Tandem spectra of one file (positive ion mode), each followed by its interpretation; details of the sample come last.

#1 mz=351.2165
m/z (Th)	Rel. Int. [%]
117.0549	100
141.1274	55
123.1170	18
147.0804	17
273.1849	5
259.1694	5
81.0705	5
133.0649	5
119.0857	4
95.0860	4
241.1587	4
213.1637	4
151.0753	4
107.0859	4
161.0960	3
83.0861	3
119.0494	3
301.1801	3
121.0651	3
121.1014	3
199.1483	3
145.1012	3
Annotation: Ion C20H31O5+, likely [M+H]+ of C20H30O5; structure open. tR 606 s.
Peaks:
- 273.1849 C18H25O2+
- 259.1694 C17H23O2+
- 147.0804 C10H11O+
- 141.1274 C9H17O+
- 133.0649 C9H9O+
- 123.1170 C9H15+
- 119.0857 C9H11+
- 117.0549 C5H9O3+
- 95.0860 C7H11+
- 81.0705 C6H9+

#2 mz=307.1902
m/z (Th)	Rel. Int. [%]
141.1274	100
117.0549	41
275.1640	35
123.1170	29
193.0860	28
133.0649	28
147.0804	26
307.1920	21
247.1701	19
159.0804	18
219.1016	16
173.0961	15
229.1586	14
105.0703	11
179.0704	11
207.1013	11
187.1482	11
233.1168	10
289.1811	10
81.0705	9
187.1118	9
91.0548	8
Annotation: The ion is C18H27O4+. tR 606 s.
Peaks:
- 307.1920 C18H27O4+ (precursor)
- 289.1811 C18H25O3+
- 275.1640 C17H23O3+
- 247.1701 C16H23O2+
- 233.1168 C14H17O3+
- 229.1586 C16H21O+
- 219.1016 C13H15O3+
- 207.1013 C12H15O3+
- 193.0860 C11H13O3+
- 187.1482 C14H19+
- 187.1118 C13H15O+
- 179.0704 C10H11O3+
- 173.0961 C12H13O+
- 159.0804 C11H11O+
- 147.0804 C10H11O+
- 141.1274 C9H17O+
- 133.0649 C9H9O+
- 123.1170 C9H15+
- 117.0549 C5H9O3+
- 105.0703 C8H9+
- 91.0548 C7H7+
- 81.0705 C6H9+

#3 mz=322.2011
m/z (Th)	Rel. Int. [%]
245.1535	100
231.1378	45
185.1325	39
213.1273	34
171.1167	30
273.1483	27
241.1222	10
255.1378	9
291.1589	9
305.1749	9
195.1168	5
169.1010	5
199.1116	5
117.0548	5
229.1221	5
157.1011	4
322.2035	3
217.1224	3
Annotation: The ion is C18H28NO4+. tR 606 s.
Peaks:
- 322.2035 C18H28NO4+ (precursor)
- 305.1749 C18H25O4+
- 291.1589 C17H23O4+
- 273.1483 C17H21O3+
- 255.1378 C17H19O2+
- 245.1535 C16H21O2+
- 241.1222 C16H17O2+
- 231.1378 C15H19O2+
- 229.1221 C15H17O2+
- 213.1273 C15H17O+
- 195.1168 C15H15+
- 185.1325 C14H17+
- 171.1167 C13H15+
- 169.1010 C13H13+
- 117.0548 C5H9O3+

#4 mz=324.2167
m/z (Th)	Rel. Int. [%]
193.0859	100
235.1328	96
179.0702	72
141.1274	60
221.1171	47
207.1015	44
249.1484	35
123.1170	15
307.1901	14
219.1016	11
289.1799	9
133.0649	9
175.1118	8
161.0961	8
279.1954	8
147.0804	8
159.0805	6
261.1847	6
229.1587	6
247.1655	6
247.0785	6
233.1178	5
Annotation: The ion is C18H30NO4+. Likely class: Benzene and substituted derivatives. tR 607 s.
Peaks:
- 307.1901 C18H27O4+
- 289.1799 C18H25O3+
- 279.1954 C17H27O3+
- 261.1847 C17H25O2+
- 249.1484 C15H21O3+
- 235.1328 C14H19O3+
- 229.1587 C16H21O+
- 221.1171 C13H17O3+
- 207.1015 C12H15O3+
- 193.0859 C11H13O3+
- 179.0702 C10H11O3+
- 175.1118 C12H15O+
- 161.0961 C11H13O+
- 159.0805 C11H11O+
- 147.0804 C10H11O+
- 141.1274 C9H17O+
- 133.0649 C9H9O+
- 123.1170 C9H15+

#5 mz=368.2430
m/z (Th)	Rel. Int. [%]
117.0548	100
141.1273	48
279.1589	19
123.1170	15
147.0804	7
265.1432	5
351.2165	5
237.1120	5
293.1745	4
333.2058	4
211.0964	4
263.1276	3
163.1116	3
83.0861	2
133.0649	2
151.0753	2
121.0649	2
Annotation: The ion is C20H34NO5+. tR 608 s.
Peaks:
- 351.2165 C20H31O5+
- 293.1745 C17H25O4+
- 279.1589 C16H23O4+
- 265.1432 C15H21O4+
- 237.1120 C13H17O4+
- 147.0804 C10H11O+
- 141.1273 C9H17O+
- 123.1170 C9H15+
- 117.0548 C5H9O3+

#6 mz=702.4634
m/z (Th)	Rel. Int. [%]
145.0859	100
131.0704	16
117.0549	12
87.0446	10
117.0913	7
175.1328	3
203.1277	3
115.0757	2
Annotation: Ion C33H68NO14+, likely [M+NH4]+ of C33H64O14; structure open. tR 608 s.
Peaks:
- 145.0859 C7H13O3+
- 131.0704 C6H11O3+
- 117.0913 C6H13O2+
- 117.0549 C5H9O3+
- 87.0446 C4H7O2+

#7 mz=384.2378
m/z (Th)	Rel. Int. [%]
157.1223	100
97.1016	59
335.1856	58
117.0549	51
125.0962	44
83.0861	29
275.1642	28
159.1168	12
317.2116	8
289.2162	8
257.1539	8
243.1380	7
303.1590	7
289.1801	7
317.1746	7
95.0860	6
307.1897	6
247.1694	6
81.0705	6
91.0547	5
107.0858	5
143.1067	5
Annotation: Ion C20H34NO6+, likely [M+NH4]+ of C20H30O6; structure open. tR 608 s.
Peaks:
- 335.1856 C19H27O5+
- 317.1746 C19H25O4+
- 303.1590 C18H23O4+
- 289.2162 C19H29O2+
- 289.1801 C18H25O3+
- 275.1642 C17H23O3+
- 257.1539 C17H21O2+
- 247.1694 C16H23O2+
- 159.1168 C12H15+
- 157.1223 C9H17O2+
- 143.1067 C8H15O2+
- 125.0962 C8H13O+
- 117.0549 C5H9O3+
- 107.0858 C8H11+
- 97.1016 C7H13+
- 95.0860 C7H11+
- 91.0547 C7H7+
- 83.0861 C6H11+
- 81.0705 C6H9+

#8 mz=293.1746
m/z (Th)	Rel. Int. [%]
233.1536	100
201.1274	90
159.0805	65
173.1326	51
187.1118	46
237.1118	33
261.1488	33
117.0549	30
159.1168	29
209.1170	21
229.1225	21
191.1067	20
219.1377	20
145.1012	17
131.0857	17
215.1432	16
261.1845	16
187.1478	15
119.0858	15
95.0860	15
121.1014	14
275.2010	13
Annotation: The ion is C17H25O4+. tR 610 s.
Peaks:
- 261.1488 C16H21O3+
- 237.1118 C13H17O4+
- 233.1536 C15H21O2+
- 229.1225 C15H17O2+
- 219.1377 C14H19O2+
- 215.1432 C15H19O+
- 209.1170 C12H17O3+
- 201.1274 C14H17O+
- 191.1067 C12H15O2+
- 187.1478 C14H19+
- 187.1118 C13H15O+
- 173.1326 C13H17+
- 159.1168 C12H15+
- 159.0805 C11H11O+
- 145.1012 C11H13+
- 131.0857 C10H11+
- 121.1014 C9H13+
- 119.0858 C9H11+
- 117.0549 C5H9O3+
- 95.0860 C7H11+

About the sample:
Source given for the study: environmental samples
Mass spectrometer: Q Exactive
Preparation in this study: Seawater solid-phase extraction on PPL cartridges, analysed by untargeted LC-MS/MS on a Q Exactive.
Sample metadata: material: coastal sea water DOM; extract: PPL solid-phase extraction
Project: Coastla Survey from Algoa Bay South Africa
